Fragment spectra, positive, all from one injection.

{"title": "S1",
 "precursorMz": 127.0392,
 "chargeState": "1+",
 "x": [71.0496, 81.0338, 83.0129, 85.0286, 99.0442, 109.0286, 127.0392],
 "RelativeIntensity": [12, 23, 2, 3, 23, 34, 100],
 "annotation": ["C4H7O+ loss of C2O2", "C5H5O+ loss of CH2O2", "C4H3O2+ loss of C2H4O", "C4H5O2+ loss of C2H2O", "C5H7O2+ loss of CO", "C6H5O2+ loss of H2O", "precursor"]}
Result: The ion is C6H7O3+. Estimated probability 1.00. Eluted at 353 s.

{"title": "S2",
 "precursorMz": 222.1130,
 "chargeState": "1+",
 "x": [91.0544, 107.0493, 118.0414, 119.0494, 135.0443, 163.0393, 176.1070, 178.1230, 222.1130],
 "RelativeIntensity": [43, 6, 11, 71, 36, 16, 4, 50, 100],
 "annotation": ["C7H7+", "C7H7O+", "C8H6O+•", "C8H7O+", "C8H7O2+ loss of C4H9NO", "C9H7O3+ loss of C3H9N", "C11H14NO+ loss of CH2O2", "C11H16NO+ loss of CO2", "precursor"]}
Result: The ion is C12H16NO3+. Estimated probability 1.00. Eluted at 354 s.

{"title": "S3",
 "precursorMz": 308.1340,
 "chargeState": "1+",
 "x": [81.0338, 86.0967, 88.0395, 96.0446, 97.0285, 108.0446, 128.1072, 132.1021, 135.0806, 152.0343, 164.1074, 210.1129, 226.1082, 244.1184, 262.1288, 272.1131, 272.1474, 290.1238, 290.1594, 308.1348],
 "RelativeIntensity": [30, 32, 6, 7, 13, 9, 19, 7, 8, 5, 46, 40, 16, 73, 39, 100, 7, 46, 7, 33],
 "annotation": ["C5H5O+", "C5H12N+", "C3H6NO2+", "C5H6NO+", "C5H5O2+", "C6H6NO+", "C7H14NO+", "C6H14NO2+", "C9H11O+", "C7H6NO3+", "C10H14NO+", "C11H16NO3+ loss of CH6O5", "C11H16NO4+ loss of CH6O4", "C11H18NO5+ loss of CH2O2 + H2O", "C11H20NO6+ loss of CH2O2", "C12H18NO6+ loss of 2 H2O", "", "C12H20NO7+ loss of H2O", "", "precursor"]}
Result: C12H22NO8+; most likely C12H21NO8 as [M+H]+. No structure assigned. Estimated probability 0.96. Eluted at 354 s.
Possible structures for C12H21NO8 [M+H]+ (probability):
- CC(C)CC(NC(=O)C1OC(O)C(O)C(O)C1O)C(=O)O (in silico) (0.14)
- CCC(C)C(NC(=O)C1OC(O)C(O)C(O)C1O)C(=O)O (in silico) (0.03)
- not listed (0.83)

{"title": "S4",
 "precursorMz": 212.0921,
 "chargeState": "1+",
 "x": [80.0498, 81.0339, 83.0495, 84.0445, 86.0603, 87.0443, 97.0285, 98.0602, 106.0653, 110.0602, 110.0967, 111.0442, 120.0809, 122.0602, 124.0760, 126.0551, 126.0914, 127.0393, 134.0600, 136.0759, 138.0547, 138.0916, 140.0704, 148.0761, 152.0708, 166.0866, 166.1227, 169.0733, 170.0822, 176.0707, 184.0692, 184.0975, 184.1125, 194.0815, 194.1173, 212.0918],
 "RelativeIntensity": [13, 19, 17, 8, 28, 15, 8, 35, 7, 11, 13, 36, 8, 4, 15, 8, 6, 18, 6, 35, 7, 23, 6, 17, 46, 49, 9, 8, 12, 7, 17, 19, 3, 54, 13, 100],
 "annotation": ["C5H6N+", "C5H5O+", "C5H7O+", "C4H6NO+", "C4H8NO+", "C4H7O2+", "C5H5O2+", "C5H8NO+", "C7H8N+", "C6H8NO+", "C7H12N+", "C6H7O2+", "C8H10N+ loss of C2H4O4", "C7H8NO+ loss of C3H6O3", "C7H10NO+ loss of C3H4O3", "C6H8NO2+ loss of C4H6O2", "C7H12NO+ loss of C3H2O3", "C6H7O3+ loss of C4H7NO", "C8H8NO+ loss of C2H6O3", "C8H10NO+ loss of C2H4O3", "C7H8NO2+ loss of C3H6O2", "C8H12NO+ loss of C2H2O3", "C7H10NO2+ loss of C3H4O2", "C9H10NO+ loss of CH2O2 + H2O", "C8H10NO2+ loss of C2H4O2", "C9H12NO2+ loss of CH2O2", "", "C8H11NO3+•", "C8H12NO3+ loss of C2H2O", "C10H10NO2+ loss of 2 H2O", "", "C9H14NO3+ loss of CO", "", "C10H12NO3+ loss of H2O", "", "precursor"]}
Result: The ion is C10H14NO4+. Estimated probability 0.99. Eluted at 355 s.

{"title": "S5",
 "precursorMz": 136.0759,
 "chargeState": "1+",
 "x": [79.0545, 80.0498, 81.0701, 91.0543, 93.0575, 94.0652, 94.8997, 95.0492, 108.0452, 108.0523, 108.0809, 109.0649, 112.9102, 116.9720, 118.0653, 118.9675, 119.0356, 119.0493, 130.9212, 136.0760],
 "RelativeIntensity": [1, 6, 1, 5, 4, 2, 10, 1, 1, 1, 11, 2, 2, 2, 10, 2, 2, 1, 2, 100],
 "annotation": ["C6H7+ loss of C2H3NO", "C5H6N+ loss of C3H4O", "C6H9+ loss of C2HNO", "C7H7+ loss of CH3NO", "C6H7N+•", "C6H8N+ loss of C2H2O", "", "C6H7O+ loss of C2H3N", "C6H6NO+ loss of C2H4", "", "C7H10N+ loss of CO", "C7H9O+ loss of HCN", "", "", "C8H8N+ loss of H2O", "", "", "C8H7O+ loss of NH3", "", "precursor"]}
Result: The ion is C8H10NO+. Estimated probability 1.00. Eluted at 355 s.

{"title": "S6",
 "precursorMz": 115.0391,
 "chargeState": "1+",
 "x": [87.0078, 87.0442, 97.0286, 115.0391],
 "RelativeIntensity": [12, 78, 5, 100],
 "annotation": ["C3H3O3+ loss of C2H4", "C4H7O2+ loss of CO", "C5H5O2+ loss of H2O", "precursor"]}
Result: The ion is C5H7O3+. Estimated probability 1.00. Eluted at 356 s.

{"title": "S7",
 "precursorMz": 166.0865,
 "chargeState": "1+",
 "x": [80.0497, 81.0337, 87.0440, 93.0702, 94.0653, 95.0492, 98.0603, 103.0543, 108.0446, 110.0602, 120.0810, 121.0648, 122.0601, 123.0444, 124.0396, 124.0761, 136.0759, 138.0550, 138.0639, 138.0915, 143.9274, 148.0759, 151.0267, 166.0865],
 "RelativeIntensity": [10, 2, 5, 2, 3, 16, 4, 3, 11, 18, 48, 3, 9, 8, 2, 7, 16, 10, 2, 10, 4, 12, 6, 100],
 "annotation": ["C5H6N+ loss of C4H6O2", "C5H5O+ loss of C4H7NO", "C4H7O2+ loss of C5H5N", "C7H9+ loss of C2H3NO2", "C6H8N+ loss of C3H4O2", "C6H7O+ loss of C3H5NO", "C5H8NO+ loss of C4H4O", "C8H7+ loss of CH5NO2", "C6H6NO+ loss of C3H6O", "C6H8NO+ loss of C3H4O", "C8H10N+ loss of CH2O2", "C8H9O+ loss of CH3NO", "C7H8NO+ loss of C2H4O", "C7H7O2+ loss of C2H5N", "C6H6NO2+ loss of C3H6", "C7H10NO+ loss of C2H2O", "C8H10NO+ loss of CH2O", "C7H8NO2+ loss of C2H4", "", "C8H12NO+ loss of CO", "", "C9H10NO+ loss of H2O", "", "precursor"]}
Result: The ion is C9H12NO2+. Estimated probability 0.98. Eluted at 356 s.

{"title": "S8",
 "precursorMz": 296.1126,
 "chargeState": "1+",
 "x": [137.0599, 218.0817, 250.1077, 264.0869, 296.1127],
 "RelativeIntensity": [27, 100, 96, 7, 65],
 "annotation": ["C8H9O2+", "C12H12NO3+ loss of C2H6O3", "C13H16NO4+ loss of CH2O2", "C13H14NO5+ loss of CH4O", "precursor"]}
Result: C14H18NO6+; most likely C14H17NO6 as [M+H]+. No structure assigned. Estimated probability 0.90. Eluted at 357 s.

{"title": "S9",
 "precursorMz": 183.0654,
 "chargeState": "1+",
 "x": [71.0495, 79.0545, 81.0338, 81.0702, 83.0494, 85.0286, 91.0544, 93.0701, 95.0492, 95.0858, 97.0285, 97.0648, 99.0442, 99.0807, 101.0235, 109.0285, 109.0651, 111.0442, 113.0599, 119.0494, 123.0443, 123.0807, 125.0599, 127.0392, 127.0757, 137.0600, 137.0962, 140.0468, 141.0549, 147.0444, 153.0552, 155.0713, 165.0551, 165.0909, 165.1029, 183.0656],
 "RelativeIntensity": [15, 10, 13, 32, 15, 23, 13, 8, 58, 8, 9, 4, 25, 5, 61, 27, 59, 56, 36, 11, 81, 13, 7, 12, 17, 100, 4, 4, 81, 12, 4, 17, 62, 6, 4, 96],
 "annotation": ["C4H7O+", "C6H7+", "C5H5O+", "C6H9+", "C5H7O+", "C4H5O2+ loss of C5H6O2", "C7H7+ loss of C2H4O4", "C7H9+ loss of C2H2O4", "C6H7O+ loss of C3H4O3", "C7H11+ loss of C2O4", "C5H5O2+ loss of C4H6O2", "C6H9O+ loss of C3H2O3", "C5H7O2+ loss of C4H4O2", "C6H11O+ loss of C3O3", "C4H5O3+ loss of C5H6O", "C6H5O2+ loss of C3H6O2", "C7H9O+ loss of C2H2O3", "C6H7O2+ loss of C3H4O2", "C6H9O2+ loss of C3H2O2", "C8H7O+ loss of CH2O2 + H2O", "C7H7O2+ loss of C2H4O2", "", "C7H9O2+ loss of C2H2O2", "C6H7O3+ loss of C3H4O", "C7H11O2+ loss of C2O2", "C8H9O2+ loss of CH2O2", "", "", "C7H9O3+ loss of C2H2O", "C9H7O2+ loss of 2 H2O", "C8H9O3+ loss of CH2O", "C8H11O3+ loss of CO", "C9H9O3+ loss of H2O", "", "", "precursor"]}
Result: The ion is C9H11O4+. Estimated probability 0.99. Eluted at 357 s.

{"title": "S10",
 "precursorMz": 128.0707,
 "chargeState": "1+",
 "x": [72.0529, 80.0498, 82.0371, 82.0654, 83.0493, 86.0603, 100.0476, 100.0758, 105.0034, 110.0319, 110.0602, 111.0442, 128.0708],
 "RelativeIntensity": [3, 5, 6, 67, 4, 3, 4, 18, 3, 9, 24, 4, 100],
 "annotation": ["", "C5H6N+ loss of CH4O2", "", "C5H8N+ loss of CH2O2", "C5H7O+ loss of CH3NO", "C4H8NO+ loss of C2H2O", "", "C5H10NO+ loss of CO", "", "", "C6H8NO+ loss of H2O", "C6H7O2+ loss of NH3", "precursor"]}
Result: The ion is C6H10NO2+. Estimated probability 1.00. Eluted at 358 s.

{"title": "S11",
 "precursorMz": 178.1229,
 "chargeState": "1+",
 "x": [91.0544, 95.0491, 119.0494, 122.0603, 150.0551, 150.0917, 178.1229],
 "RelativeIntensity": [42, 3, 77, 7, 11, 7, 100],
 "annotation": ["C7H7+ loss of C4H9NO", "C6H7O+ loss of C5H9N", "C8H7O+ loss of C3H9N", "C7H8NO+ loss of C4H8", "", "C9H12NO+ loss of C2H4", "precursor"]}
Result: The ion is C11H16NO+. Estimated probability 1.00. Eluted at 358 s.

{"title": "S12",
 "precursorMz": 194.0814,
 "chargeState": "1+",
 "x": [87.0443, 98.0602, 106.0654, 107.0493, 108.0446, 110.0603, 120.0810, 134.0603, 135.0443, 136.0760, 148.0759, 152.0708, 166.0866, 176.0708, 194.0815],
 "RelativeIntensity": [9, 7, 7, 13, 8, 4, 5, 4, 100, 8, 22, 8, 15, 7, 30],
 "annotation": ["C4H7O2+", "C5H8NO+ loss of C5H4O2", "C7H8N+ loss of C3H4O3", "C7H7O+ loss of C3H5NO2", "C6H6NO+ loss of C4H6O2", "C6H8NO+ loss of C4H4O2", "C8H10N+ loss of C2H2O3", "C8H8NO+ loss of C2H4O2", "C8H7O2+ loss of C2H5NO", "C8H10NO+ loss of C2H2O2", "C9H10NO+ loss of CH2O2", "C8H10NO2+ loss of C2H2O", "C9H12NO2+ loss of CO", "C10H10NO2+ loss of H2O", "precursor"]}
Result: The ion is C10H12NO3+. Estimated probability 0.99. Eluted at 359 s.

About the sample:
Species: Solanum lycopersicum
Mass spectrometer: Q Exactive
Sample metadata: extract: methanol-water (1:1); material: Core; method: Scherzo column, positive ESI, Q Exactive
Study: Tomato Endophyte Positive Mode
Keywords: Tomato, Endophyte
